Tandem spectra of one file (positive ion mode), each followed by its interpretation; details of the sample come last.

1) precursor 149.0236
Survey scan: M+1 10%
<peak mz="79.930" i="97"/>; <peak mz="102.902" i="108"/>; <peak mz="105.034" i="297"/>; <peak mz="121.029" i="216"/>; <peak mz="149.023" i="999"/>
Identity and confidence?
The ion is C8H5O3+. Possibly formed in the source. Confidence 0.92. It comes off at 3.9 min. Collision energy 30.
Assigned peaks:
- m/z 105.034 C7H5O+ loss of CO2
- m/z 121.029 C7H5O2+ loss of CO
- m/z 149.023 C8H5O3+ precursor

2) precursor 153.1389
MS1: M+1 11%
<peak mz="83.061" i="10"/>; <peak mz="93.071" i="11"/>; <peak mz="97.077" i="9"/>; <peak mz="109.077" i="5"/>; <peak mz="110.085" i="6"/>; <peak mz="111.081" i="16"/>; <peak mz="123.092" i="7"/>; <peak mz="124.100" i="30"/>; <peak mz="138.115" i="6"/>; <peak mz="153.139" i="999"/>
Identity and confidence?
The ion is C9H17N2+. Confidence 0.97. It comes off at 3.9 min. Collision energy 30.
Assigned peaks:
- m/z 83.061 C4H7N2+ loss of C5H10
- m/z 93.071 C7H9+ loss of C2H8N2
- m/z 97.077 C5H9N2+ loss of C4H8
- m/z 109.077 C6H9N2+ loss of C3H8
- m/z 123.092 C7H11N2+ loss of C2H6
- m/z 153.139 C9H17N2+ precursor

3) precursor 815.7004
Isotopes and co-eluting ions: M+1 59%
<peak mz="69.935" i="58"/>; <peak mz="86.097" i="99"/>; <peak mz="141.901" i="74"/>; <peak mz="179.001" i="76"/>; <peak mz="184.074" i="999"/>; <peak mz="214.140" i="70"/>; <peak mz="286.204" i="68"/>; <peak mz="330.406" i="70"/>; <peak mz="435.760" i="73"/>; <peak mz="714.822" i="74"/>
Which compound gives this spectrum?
[M+H]+ of SM 42:1;O2, C47H95N2O6P (rule-based lipid annotation). It comes off at 3.9 min. Collision energy 30.
Assigned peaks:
- m/z 86.097 C5H12N+
- m/z 184.074 C5H15NO4P+

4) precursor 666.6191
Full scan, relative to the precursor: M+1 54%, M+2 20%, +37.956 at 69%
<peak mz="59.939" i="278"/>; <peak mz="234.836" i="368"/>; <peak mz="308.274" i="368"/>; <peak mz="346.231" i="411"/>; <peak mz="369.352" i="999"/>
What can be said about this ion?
Lipid: CE 18:2 (C45H76O2, [M+NH4]+). It comes off at 3.9 min. Collision energy 30.

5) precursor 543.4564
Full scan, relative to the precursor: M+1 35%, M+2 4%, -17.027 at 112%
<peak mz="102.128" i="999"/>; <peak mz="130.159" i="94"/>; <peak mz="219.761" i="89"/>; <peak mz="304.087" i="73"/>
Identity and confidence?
The ion is C27H63N2O8+. Another ion of the same compound would help confirm this. Confidence 0.94. It comes off at 3.9 min. Collision energy 30.
Assigned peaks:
- m/z 102.128 C6H16N+
- m/z 130.159 C8H20N+

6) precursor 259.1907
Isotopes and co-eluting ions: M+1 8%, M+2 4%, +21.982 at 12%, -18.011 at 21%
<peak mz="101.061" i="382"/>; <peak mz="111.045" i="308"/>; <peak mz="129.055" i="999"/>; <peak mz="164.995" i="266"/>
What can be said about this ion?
Likely formula C14H26O4 ([M+H]+, ion C14H27O4+). Class: Fatty Acyls. Confidence 1.00. It comes off at 3.9 min. Collision energy 30.
Assigned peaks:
- m/z 101.061 C5H9O2+ loss of C9H18O2
- m/z 111.045 C6H7O2+ loss of C8H20O2
- m/z 129.055 C6H9O3+ loss of C8H18O
Chance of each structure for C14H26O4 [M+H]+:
- dibutyladipate, CCCCOC(=O)CCCCC(=O)OCCCC, p=30%
- Diisobutyl adipate, CC(C)COC(=O)CCCCC(=O)OCC(C)C, p=17%
- something else, p=53%

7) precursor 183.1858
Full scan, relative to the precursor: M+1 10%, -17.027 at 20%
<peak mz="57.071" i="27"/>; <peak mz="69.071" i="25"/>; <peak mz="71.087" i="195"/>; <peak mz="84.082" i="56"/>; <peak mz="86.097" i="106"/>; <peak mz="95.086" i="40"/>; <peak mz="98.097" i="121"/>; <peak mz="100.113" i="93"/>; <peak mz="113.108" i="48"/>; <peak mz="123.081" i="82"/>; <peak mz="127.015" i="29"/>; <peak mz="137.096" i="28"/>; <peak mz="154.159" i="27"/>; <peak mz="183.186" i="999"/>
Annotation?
The ion is C11H23N2+. Confidence 0.95. It comes off at 3.9 min. Collision energy 30.
Assigned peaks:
- m/z 57.071 C4H9+ loss of C7H14N2
- m/z 69.071 C5H9+ loss of C6H14N2
- m/z 71.087 C5H11+ loss of C6H12N2
- m/z 84.082 C5H10N+ loss of C6H13N
- m/z 86.097 C5H12N+ loss of C6H11N
- m/z 95.086 C7H11+ loss of C4H12N2
- m/z 98.097 C6H12N+ loss of C5H11N
- m/z 100.113 C6H14N+ loss of C5H9N
- m/z 113.108 C6H13N2+ loss of C5H10
- m/z 154.159 C10H20N+ loss of CH3N
- m/z 183.186 C11H23N2+ precursor
Chance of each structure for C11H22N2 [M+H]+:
- N,N'-dipentylmethanediimine, CCCCCN=C=NCCCCC, p=10%
- something else, p=90%

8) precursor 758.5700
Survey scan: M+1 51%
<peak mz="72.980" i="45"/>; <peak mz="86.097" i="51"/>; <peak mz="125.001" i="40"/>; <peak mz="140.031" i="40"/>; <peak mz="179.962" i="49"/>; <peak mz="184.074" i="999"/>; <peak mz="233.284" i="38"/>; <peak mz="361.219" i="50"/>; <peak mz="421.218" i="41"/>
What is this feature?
Lipid: PC 34:2 (C42H80NO8P, [M+H]+). It comes off at 3.9 min. Collision energy 30.
Assigned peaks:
- m/z 86.097 C5H12N+
- m/z 184.074 C5H15NO4P+
- m/z 361.219 C25H29O2+

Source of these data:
Sample origin: Homo sapiens
MS platform: Thermo Q Exactive Orbitrap
Material: whole blood
Clinical group: healthy control
Method: reversed-phase C18, positive mode
Extract: methanol
Run details: chromatography: Reversed phase; Phenomenex Kinetex C18 (30 x 2.1mm,1.7um); sample source: Whole blood
Project: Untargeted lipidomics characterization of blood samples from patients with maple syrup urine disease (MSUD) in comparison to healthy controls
